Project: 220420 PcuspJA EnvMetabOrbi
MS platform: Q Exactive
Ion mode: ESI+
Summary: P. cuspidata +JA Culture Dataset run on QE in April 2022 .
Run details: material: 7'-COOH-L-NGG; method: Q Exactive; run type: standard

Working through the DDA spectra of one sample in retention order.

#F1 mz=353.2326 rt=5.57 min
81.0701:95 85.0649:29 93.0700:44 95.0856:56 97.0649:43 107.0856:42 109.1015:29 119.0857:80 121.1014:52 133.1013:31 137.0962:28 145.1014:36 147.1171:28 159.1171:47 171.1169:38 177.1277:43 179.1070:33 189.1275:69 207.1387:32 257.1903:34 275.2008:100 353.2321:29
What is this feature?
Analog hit: FA 18:2;O3 | [M+H-H2O]+ | delta +42.0106 | +C2H2O. Ion formula C20H33O5+. The formula is firmer than the structure.
Fragment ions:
81.0701 C6H9+
93.0700 C7H9+
95.0856 C7H11+
97.0649 C6H9O+
107.0856 C8H11+
109.1015 C8H13+
119.0857 C9H11+
133.1013 C10H13+
145.1014 C11H13+
147.1171 C11H15+
159.1171 C12H15+
171.1169 C13H15+
177.1277 C12H17O+
179.1070 C11H15O2+
189.1275 C13H17O+
207.1387 C13H19O2+
257.1903 C18H25O+ loss of C2H8O4
275.2008 C18H27O2+ loss of C2H6O3
353.2321 precursor

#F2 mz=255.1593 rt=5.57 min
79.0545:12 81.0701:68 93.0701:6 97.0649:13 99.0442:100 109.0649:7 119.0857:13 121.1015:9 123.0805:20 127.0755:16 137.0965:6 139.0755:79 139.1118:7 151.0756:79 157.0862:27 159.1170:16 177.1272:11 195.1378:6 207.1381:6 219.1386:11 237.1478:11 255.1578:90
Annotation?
Unassigned.

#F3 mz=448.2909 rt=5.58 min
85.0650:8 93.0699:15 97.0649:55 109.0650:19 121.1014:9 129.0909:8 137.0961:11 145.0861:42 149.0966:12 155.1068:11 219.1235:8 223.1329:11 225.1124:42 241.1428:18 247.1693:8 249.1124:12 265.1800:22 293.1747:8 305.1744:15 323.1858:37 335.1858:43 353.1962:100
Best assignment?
Ion C22H42NO8+, likely [M+NH4]+ of C22H38O8; structure open. Estimated probability 0.94.
Fragment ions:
85.0650 C5H9O+
93.0699 C7H9+
97.0649 C6H9O+
109.0650 C7H9O+
129.0909 C7H13O2+
145.0861 C7H13O3+
149.0966 C10H13O+
155.1068 C9H15O2+
219.1235 C10H19O5+
223.1329 C13H19O3+
225.1124 C12H17O4+
241.1428 C13H21O4+
335.1858 C19H27O5+
353.1962 C19H29O6+ loss of C3H13NO2

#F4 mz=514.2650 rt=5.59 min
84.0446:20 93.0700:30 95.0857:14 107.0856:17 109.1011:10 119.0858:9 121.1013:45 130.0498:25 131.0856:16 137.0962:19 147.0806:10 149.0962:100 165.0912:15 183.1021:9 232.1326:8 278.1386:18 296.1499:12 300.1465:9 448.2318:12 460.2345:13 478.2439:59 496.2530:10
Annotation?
Composition C25H40NO10+; not identified further. Estimated probability 0.99.
Fragment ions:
84.0446 C4H6NO+
93.0700 C7H9+
95.0857 C7H11+
107.0856 C8H11+
109.1011 C8H13+
119.0858 C9H11+
130.0498 C5H8NO3+
131.0856 C10H11+
147.0806 C10H11O+
149.0962 C10H13O+
165.0912 C10H13O2+
183.1021 C10H15O3+
232.1326 C14H18NO2+
278.1386 C15H20NO4+
296.1499 C15H22NO5+
448.2318 C21H36O10+•
460.2345 C25H34NO7+ loss of 3 H2O
478.2439 C25H36NO8+ loss of 2 H2O

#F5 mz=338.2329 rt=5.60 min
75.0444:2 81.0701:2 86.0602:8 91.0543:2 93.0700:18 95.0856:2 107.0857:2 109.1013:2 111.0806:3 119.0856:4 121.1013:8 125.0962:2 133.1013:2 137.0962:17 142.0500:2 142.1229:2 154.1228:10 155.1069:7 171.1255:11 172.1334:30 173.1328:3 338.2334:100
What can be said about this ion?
Composition C19H32NO4+; not identified further. Estimated probability 0.99.
Fragment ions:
75.0444 C3H7O2+
81.0701 C6H9+
86.0602 C4H8NO+
91.0543 C7H7+
93.0700 C7H9+
95.0856 C7H11+
107.0857 C8H11+
109.1013 C8H13+
111.0806 C7H11O+
119.0856 C9H11+
125.0962 C8H13O+
133.1013 C10H13+
142.0500 C6H8NO3+
142.1229 C8H16NO+
154.1228 C9H16NO+
155.1069 C9H15O2+
172.1334 C9H18NO2+
338.2334 precursor

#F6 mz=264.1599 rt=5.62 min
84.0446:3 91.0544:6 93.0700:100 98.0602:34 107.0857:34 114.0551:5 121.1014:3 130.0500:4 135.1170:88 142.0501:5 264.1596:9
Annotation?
Composition C15H22NO3+; not identified further. Estimated probability 1.00.
Fragment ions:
91.0544 C7H7+
93.0700 C7H9+
98.0602 C5H8NO+
107.0857 C8H11+
114.0551 C5H8NO2+
135.1170 C10H15+
142.0501 C6H8NO3+
264.1596 precursor

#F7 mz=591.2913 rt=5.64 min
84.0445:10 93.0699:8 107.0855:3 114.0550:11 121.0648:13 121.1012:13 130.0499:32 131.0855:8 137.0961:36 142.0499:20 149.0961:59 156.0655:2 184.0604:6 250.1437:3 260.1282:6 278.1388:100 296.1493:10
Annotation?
Composition C30H43N2O10+; not identified further. Estimated probability 0.97.
Fragment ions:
84.0445 C4H6NO+
93.0699 C7H9+
114.0550 C5H8NO2+
121.0648 C8H9O+
130.0499 C5H8NO3+
131.0855 C10H11+
142.0499 C6H8NO3+
149.0961 C10H13O+
184.0604 C8H10NO4+
260.1282 C15H18NO3+
278.1388 C15H20NO4+
296.1493 C15H22NO5+

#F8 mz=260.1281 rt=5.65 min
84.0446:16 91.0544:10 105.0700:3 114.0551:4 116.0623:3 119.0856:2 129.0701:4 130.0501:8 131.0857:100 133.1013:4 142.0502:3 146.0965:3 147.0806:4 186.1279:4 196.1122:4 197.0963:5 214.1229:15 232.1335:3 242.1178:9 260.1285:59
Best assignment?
Composition C15H18NO3+; not identified further. Class: Carboxylic acids and derivatives. Estimated probability 0.97.
Fragment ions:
84.0446 C4H6NO+
91.0544 C7H7+
129.0701 C10H9+
130.0501 C5H8NO3+
131.0857 C10H11+
147.0806 C10H11O+
196.1122 C14H14N+ loss of CH2O2 + H2O
197.0963 C14H13O+ loss of CH5NO2
214.1229 C14H16NO+ loss of CH2O2
242.1178 C15H16NO2+ loss of H2O
260.1285 precursor

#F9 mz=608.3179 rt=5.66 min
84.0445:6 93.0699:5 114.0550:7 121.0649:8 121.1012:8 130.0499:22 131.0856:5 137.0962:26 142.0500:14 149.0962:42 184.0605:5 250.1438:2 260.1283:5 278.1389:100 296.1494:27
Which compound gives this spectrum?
Composition C30H46N3O10+; not identified further. This ion alone may not settle the call. Estimated probability 0.95.
Fragment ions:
84.0445 C4H6NO+
93.0699 C7H9+
114.0550 C5H8NO2+
121.0649 C8H9O+
130.0499 C5H8NO3+
131.0856 C10H11+
142.0500 C6H8NO3+
149.0962 C10H13O+
184.0605 C8H10NO4+
260.1283 C15H18NO3+
278.1389 C15H20NO4+
296.1494 C15H22NO5+

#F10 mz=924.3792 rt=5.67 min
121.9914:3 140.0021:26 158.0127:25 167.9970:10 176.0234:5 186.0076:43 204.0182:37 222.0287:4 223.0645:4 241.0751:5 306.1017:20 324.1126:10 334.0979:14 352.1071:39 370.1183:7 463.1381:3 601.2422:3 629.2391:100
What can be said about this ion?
Unknown.

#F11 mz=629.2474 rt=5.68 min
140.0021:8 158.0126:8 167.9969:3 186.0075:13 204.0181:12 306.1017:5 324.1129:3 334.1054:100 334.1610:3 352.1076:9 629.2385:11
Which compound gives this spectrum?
Composition C30H42KN2O10+; not identified further. This ion alone may not settle the call. Estimated probability 0.94.
Fragment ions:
186.0075 C9H7KO2+•
204.0181 C9H9KO3+•
334.1054 C15H21KNO5+

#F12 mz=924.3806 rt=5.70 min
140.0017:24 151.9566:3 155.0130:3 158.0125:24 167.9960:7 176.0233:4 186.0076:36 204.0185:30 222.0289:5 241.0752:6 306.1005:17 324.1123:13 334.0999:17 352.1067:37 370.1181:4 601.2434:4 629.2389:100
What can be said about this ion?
Unknown.

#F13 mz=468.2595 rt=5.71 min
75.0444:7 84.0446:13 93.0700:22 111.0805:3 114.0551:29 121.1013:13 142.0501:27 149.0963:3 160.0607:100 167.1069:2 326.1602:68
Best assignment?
Level 4: C24H38NO8+.
Fragment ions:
75.0444 C3H7O2+
93.0700 C7H9+
160.0607 C6H10NO4+
326.1602 C16H24NO6+

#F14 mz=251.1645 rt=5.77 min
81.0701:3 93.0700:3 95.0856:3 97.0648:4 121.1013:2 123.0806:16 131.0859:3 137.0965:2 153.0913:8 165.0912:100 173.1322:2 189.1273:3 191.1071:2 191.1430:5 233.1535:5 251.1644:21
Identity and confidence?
Composition C15H23O3+; not identified further. Estimated probability 1.00.
Fragment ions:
123.0806 C8H11O+
153.0913 C9H13O2+ loss of C6H10O
165.0912 C10H13O2+ loss of C5H10O
191.1430 C13H19O+ loss of C2H4O2
233.1535 C15H21O2+ loss of H2O
251.1644 precursor

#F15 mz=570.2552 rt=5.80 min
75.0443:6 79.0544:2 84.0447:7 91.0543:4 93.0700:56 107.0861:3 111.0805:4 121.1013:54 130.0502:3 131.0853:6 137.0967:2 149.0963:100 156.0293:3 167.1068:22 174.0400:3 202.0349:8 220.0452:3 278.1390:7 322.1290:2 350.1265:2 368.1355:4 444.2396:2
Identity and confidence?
Composition C27H40NO12+; not identified further. Estimated probability 1.00.
Fragment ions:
75.0443 C3H7O2+
84.0447 C4H6NO+
91.0543 C7H7+
93.0700 C7H9+
111.0805 C7H11O+
131.0853 C10H11+
149.0963 C10H13O+
167.1068 C10H15O2+
202.0349 C7H8NO6+
278.1390 C15H20NO4+
368.1355 C17H22NO8+

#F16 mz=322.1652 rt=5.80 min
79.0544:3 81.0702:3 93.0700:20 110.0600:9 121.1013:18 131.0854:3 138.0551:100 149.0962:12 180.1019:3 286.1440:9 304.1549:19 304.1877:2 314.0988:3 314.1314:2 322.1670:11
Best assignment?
Composition C17H24NO5+; not identified further. Estimated probability 0.99.
Fragment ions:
93.0700 C7H9+
110.0600 C6H8NO+
138.0551 C7H8NO2+
149.0962 C10H13O+
286.1440 C17H20NO3+ loss of 2 H2O
304.1549 C17H22NO4+ loss of H2O
322.1670 precursor

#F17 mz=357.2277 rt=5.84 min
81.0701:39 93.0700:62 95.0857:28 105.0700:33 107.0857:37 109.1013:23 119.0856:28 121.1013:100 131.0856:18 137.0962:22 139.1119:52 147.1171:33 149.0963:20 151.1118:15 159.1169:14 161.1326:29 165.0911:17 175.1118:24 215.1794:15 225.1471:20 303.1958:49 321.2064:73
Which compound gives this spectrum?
Tentative composition C19H33O6+. Estimated probability 0.85.
Fragment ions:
81.0701 C6H9+
93.0700 C7H9+
95.0857 C7H11+
105.0700 C8H9+
107.0857 C8H11+
109.1013 C8H13+
119.0856 C9H11+
131.0856 C10H11+
139.1119 C9H15O+
147.1171 C11H15+
149.0963 C10H13O+
151.1118 C10H15O+
159.1169 C12H15+
161.1326 C12H17+
165.0911 C10H13O2+
175.1118 C12H15O+
215.1794 C16H23+
303.1958 C19H27O3+ loss of 3 H2O
321.2064 C19H29O4+ loss of 2 H2O

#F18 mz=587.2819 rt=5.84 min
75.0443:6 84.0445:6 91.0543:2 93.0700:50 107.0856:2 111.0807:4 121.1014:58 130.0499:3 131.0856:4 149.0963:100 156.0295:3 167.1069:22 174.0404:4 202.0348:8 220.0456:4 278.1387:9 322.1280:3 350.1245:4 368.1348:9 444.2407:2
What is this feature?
Composition C27H43N2O12+; not identified further. This ion alone may not settle the call. Estimated probability 0.91.
Fragment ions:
75.0443 C3H7O2+
84.0445 C4H6NO+
93.0700 C7H9+
131.0856 C10H11+
149.0963 C10H13O+
167.1069 C10H15O2+
174.0404 C6H8NO5+
202.0348 C7H8NO6+
278.1387 C15H20NO4+
368.1348 C17H22NO8+

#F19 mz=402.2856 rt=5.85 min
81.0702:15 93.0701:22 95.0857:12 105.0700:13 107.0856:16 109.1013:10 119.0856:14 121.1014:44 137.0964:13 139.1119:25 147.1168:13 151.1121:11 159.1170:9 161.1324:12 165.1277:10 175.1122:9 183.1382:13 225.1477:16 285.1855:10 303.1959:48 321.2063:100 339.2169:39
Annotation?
Ion C21H40NO6+, likely [M+NH4]+ of C21H36O6; structure open. Estimated probability 0.98.
Fragment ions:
81.0702 C6H9+
93.0701 C7H9+
95.0857 C7H11+
105.0700 C8H9+
107.0856 C8H11+
109.1013 C8H13+
119.0856 C9H11+
139.1119 C9H15O+
147.1168 C11H15+
151.1121 C10H15O+
159.1170 C12H15+
161.1324 C12H17+
165.1277 C11H17O+
175.1122 C12H15O+
183.1382 C11H19O2+
285.1855 C19H25O2+
303.1959 C19H27O3+ loss of C2H13NO3
321.2063 C19H29O4+ loss of C2H11NO2
339.2169 C19H31O5+ loss of C2H9NO

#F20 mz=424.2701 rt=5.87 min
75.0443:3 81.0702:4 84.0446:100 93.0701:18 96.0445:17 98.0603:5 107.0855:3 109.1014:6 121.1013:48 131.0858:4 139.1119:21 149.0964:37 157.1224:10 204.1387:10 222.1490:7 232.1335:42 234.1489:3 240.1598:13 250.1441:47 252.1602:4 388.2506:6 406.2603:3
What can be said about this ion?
Ion C23H38NO6+, likely [M+H]+ of C23H37NO6; structure open. Estimated probability 0.78.
Fragment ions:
84.0446 C4H6NO+
93.0701 C7H9+
96.0445 C5H6NO+
98.0603 C5H8NO+
109.1014 C8H13+
139.1119 C9H15O+
149.0964 C10H13O+
157.1224 C9H17O2+
204.1387 C13H18NO+
222.1490 C13H20NO2+
232.1335 C14H18NO2+
240.1598 C13H22NO3+
250.1441 C14H20NO3+
252.1602 C14H22NO3+

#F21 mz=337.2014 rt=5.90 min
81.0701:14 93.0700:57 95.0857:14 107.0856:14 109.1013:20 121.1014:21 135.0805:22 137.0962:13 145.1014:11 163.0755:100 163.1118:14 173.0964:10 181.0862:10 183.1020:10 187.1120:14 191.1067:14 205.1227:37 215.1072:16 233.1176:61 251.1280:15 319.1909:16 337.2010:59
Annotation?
Tentative composition C19H29O5+. Estimated probability 0.84.
Fragment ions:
81.0701 C6H9+
93.0700 C7H9+
95.0857 C7H11+
107.0856 C8H11+
109.1013 C8H13+
135.0805 C9H11O+
145.1014 C11H13+
163.0755 C10H11O2+
163.1118 C11H15O+
173.0964 C12H13O+
181.0862 C10H13O3+
183.1020 C10H15O3+
187.1120 C13H15O+
191.1067 C12H15O2+
205.1227 C13H17O2+
233.1176 C14H17O3+
251.1280 C14H19O4+ loss of C5H10O
319.1909 C19H27O4+ loss of H2O
337.2010 precursor

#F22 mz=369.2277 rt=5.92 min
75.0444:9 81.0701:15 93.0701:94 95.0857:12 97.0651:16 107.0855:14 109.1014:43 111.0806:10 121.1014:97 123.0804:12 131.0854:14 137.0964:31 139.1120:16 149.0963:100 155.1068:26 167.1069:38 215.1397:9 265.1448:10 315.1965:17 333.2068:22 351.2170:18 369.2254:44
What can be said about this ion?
Composition C20H33O6+; not identified further. Estimated probability 1.00.
Fragment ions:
75.0444 C3H7O2+
81.0701 C6H9+
93.0701 C7H9+
95.0857 C7H11+
97.0651 C6H9O+
107.0855 C8H11+
109.1014 C8H13+
111.0806 C7H11O+
123.0804 C8H11O+
131.0854 C10H11+
139.1120 C9H15O+
149.0963 C10H13O+
155.1068 C9H15O2+
167.1069 C10H15O2+
265.1448 C15H21O4+
315.1965 C20H27O3+ loss of 3 H2O
333.2068 C20H29O4+ loss of 2 H2O
351.2170 C20H31O5+ loss of H2O
369.2254 precursor

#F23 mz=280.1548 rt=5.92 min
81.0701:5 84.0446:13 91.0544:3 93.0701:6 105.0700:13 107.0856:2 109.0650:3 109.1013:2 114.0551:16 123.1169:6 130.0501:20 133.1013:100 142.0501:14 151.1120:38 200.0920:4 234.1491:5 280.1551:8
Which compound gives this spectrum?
Composition C15H22NO4+; not identified further. Estimated probability 1.00.
Fragment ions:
81.0701 C6H9+
84.0446 C4H6NO+
93.0701 C7H9+
105.0700 C8H9+
114.0551 C5H8NO2+
123.1169 C9H15+
130.0501 C5H8NO3+
133.1013 C10H13+
142.0501 C6H8NO3+
151.1120 C10H15O+
234.1491 C14H20NO2+ loss of CH2O2
280.1551 precursor

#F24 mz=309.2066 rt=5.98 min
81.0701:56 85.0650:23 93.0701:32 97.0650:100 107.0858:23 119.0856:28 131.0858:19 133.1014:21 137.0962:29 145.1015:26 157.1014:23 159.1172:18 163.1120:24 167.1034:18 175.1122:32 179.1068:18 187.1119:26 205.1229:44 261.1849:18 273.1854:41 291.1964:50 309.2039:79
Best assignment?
Not annotated.

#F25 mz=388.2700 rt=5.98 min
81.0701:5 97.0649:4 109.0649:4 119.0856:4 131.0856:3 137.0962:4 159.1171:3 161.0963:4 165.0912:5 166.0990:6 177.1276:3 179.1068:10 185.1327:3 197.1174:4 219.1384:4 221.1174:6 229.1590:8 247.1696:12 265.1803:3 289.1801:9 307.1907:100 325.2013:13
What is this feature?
Ion C20H38NO6+, likely [M+NH4]+ of C20H34O6; structure open. Estimated probability 0.92.
Fragment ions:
81.0701 C6H9+
161.0963 C11H13O+
165.0912 C10H13O2+
179.1068 C11H15O2+
289.1801 C18H25O3+ loss of C2H13NO3
307.1907 C18H27O4+ loss of C2H11NO2
325.2013 C18H29O5+ loss of C2H9NO
